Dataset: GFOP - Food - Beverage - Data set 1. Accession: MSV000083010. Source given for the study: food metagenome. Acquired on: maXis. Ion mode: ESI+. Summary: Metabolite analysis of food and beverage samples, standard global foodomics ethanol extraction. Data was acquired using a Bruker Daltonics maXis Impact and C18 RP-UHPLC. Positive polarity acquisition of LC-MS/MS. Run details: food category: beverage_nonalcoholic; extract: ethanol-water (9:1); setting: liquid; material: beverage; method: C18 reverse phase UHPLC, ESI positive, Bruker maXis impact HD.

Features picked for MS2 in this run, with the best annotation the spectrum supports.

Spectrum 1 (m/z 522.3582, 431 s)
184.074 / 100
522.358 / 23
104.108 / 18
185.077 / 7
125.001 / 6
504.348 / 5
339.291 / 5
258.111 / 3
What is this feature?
The ion is C26H53NO7P+. Class: Glycerophospholipids.
Peak formulas, by exact mass: 104.108 C5H14NO+; 125.001 C2H6O4P+; 339.291 C21H39O3+; 504.348 C26H51NO6P+ loss of H2O; 522.358 precursor

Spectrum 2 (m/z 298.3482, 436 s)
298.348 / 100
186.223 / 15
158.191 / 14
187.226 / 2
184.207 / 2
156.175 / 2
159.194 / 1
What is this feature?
The ion is C20H44N+. Class: Organonitrogen compounds.
Peak formulas, by exact mass: 156.175 C10H22N+; 158.191 C10H24N+; 184.207 C12H26N+; 186.223 C12H28N+; 298.348 precursor

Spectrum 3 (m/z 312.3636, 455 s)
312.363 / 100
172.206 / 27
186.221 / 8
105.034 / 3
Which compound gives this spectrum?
The ion is C21H46N+. Class: Organonitrogen compounds.
Possible structures (probability): decyl-dimethyl-(7-methyloctyl)azanium, CCCCCCCCCC[N+](C)(C)CCCCCCC(C)C as [M]+, p=0.11; N-Methyldidecylamine, CCCCCCCCCCN(C)CCCCCCCCCC as [M+H]+, p=0.06; none of these, p=0.83
Peak formulas, by exact mass: 172.206 C11H26N+; 186.221 C12H28N+; 312.363 precursor

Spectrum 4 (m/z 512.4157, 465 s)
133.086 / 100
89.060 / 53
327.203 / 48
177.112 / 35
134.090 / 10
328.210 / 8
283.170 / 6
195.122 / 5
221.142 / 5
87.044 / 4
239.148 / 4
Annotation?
Ion C26H58NO8+, likely [M+NH4]+ of C26H54O8; structure open. Class: Organooxygen compounds.
Possible structures for C26H54O8 [M+NH4]+ (probability): Dodecylheptaglycol, CCCCCCCCCCCCOCCOCCOCCOCCOCCOCCOCCO, p=0.38; CCCCCCCCCCC(C)OCCOCCOCCOCCOCCOCCOCCO (in silico), p=0.04; CCCCCCCC(CCCC)OCCOCCOCCOCCOCCOCCOCCO, p=0.04; none of these, p=0.54
Peak formulas, by exact mass: 89.060 C4H9O2+; 195.122 C8H19O5+; 327.203 C14H31O8+

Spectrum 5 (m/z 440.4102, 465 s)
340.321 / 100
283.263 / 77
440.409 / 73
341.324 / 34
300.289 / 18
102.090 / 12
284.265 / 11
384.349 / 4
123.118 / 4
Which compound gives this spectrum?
Ion C27H54NO3+, likely [M+H]+ of C27H53NO3; structure open.
Possible structures for C27H53NO3 [M+H]+ (probability): CCCCCCCCCCCCCCCC(=O)OCCN1C(C)(C)CC(O)CC1(C)C (in silico), p=0.20; none of these, p=0.80
Peak formulas, by exact mass: 102.090 C5H12NO+; 283.263 C18H35O2+; 300.289 C18H38NO2+; 340.321 C21H42NO2+; 440.409 precursor

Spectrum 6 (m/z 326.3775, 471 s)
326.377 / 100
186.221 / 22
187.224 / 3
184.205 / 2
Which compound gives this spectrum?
Didecyl-dimethylammonium, CCCCCCCCCC[N+](C)(C)CCCCCCCCCC or a close isomer (C22H48N, [M]+). Class: Organonitrogen compounds.
Possible structures for C22H48N [M]+ (probability): Didecyl-dimethylammonium, CCCCCCCCCC[N+](C)(C)CCCCCCCCCC, p=0.96; none of these, p=0.04
Peak formulas, by exact mass: 184.205 C12H26N+; 186.221 C12H28N+; 326.377 precursor

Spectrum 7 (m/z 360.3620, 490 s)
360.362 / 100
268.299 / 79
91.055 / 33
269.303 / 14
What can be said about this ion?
Cetalkonium, CCCCCCCCCCCCCCCC[N+](C)(C)Cc1ccccc1 or a close isomer (C25H46N, [M]+).
Possible structures for C25H46N [M]+ (probability): Cetalkonium, CCCCCCCCCCCCCCCC[N+](C)(C)Cc1ccccc1, p=0.97; none of these, p=0.03
Peak formulas, by exact mass: 91.055 C7H7+; 268.299 C18H38N+ loss of C7H8; 360.362 precursor

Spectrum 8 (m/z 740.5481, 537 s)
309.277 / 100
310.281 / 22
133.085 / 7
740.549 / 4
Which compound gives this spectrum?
Ion C38H78NO12+, likely [M+NH4]+ of C38H74O12; structure open.
Possible structures for C38H74O12 [M+NH4]+ (probability): CCCCCCCCC=CCCCCCCCC(=O)OCCOCCOCCOCCOCCOCCOCCOCCOCCOCCO (in silico), p=0.22; none of these, p=0.78
Peak formulas, by exact mass: 309.277 C20H37O2+; 740.549 precursor

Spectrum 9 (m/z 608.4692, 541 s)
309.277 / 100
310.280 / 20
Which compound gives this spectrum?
Ion C32H66NO9+, likely [M+NH4]+ of C32H62O9; structure open. Class: Fatty Acyls.
Possible structures for C32H62O9 [M+NH4]+ (probability): CCCCCCCCC=CCCCCCCCC(=O)OCCOCCOCCOCCOCCOCCOCCO (in silico), p=0.17; none of these, p=0.83
Peak formulas, by exact mass: 309.277 C20H37O2+

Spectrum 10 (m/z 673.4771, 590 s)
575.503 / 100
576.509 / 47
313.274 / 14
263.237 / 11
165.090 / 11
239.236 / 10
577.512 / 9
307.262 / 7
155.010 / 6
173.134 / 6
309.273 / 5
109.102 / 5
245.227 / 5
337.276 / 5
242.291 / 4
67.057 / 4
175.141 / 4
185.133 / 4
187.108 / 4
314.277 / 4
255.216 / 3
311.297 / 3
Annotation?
Ion C37H70O8P+, likely [M+H]+ of C37H69O8P; structure open. Class: Glycerophospholipids.
Peak formulas, by exact mass: 109.102 C8H13+; 155.010 C3H8O5P+; 165.090 C10H13O2+; 173.134 C13H17+; 239.236 C16H31O+; 245.227 C18H29+; 263.237 C18H31O+; 307.262 C20H35O2+; 313.274 C19H37O3+; 337.276 C21H37O3+; 575.503 C37H67O4+ loss of H3PO4

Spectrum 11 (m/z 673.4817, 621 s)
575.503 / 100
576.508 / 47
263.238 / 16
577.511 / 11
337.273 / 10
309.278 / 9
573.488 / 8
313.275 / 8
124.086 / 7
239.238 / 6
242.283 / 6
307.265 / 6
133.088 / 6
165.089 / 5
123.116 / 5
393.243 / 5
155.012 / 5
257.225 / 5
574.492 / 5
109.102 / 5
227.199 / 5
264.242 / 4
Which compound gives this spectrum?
Ion C37H70O8P+, likely [M+H]+ of C37H69O8P; structure open. Class: Glycerophospholipids.
Peak formulas, by exact mass: 109.102 C8H13+; 123.116 C9H15+; 227.199 C14H27O2+; 239.238 C16H31O+; 257.225 C19H29+; 263.238 C18H31O+; 307.265 C20H35O2+; 309.278 C20H37O2+; 313.275 C19H37O3+; 337.273 C21H37O3+; 393.243 C19H38O6P+; 573.488 C37H65O4+ loss of H5O4P; 575.503 C37H67O4+ loss of H3PO4

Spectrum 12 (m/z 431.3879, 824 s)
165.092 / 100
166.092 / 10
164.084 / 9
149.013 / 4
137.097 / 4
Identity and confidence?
alpha-Tocopherol, Cc1c(C)c2c(c(C)c1O)CCC(C)(CCCC(C)CCCC(C)CCCC(C)C)O2 or a close isomer (C29H50O2, [M+H]+). Class: Prenol lipids.
Peak formulas, by exact mass: 165.092 C10H13O2+
